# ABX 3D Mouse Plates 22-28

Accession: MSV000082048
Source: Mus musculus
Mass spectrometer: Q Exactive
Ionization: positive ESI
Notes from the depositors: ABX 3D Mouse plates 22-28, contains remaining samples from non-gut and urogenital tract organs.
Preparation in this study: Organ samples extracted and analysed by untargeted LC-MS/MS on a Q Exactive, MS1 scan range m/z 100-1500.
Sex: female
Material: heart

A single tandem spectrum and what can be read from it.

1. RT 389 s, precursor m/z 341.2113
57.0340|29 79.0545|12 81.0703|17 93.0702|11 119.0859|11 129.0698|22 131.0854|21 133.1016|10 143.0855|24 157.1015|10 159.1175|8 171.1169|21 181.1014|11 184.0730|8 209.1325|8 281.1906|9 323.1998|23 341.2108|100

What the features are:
1 (341.2113): Ion formula C22H29O3+; adduct and structure open.
Fragment ions: 57.0340: C3H5O+; 79.0545: C6H7+; 81.0703: C6H9+; 93.0702: C7H9+; 119.0859: C9H11+; 129.0698: C10H9+; 131.0854: C10H11+; 133.1016: C10H13+; 143.0855: C11H11+ (C11H18O3 lost); 157.1015: C12H13+ (C10H16O3 lost); 159.1175: C12H15+ (C10H14O3 lost); 171.1169: C13H15+ (C9H14O3 lost); 181.1014: C14H13+ (C8H16O3 lost); 209.1325: C16H17+ (C6H12O3 lost); 281.1906: C20H25O+ (C2H4O2 lost); 323.1998: C22H27O2+ (H2O lost); 341.2108: precursor
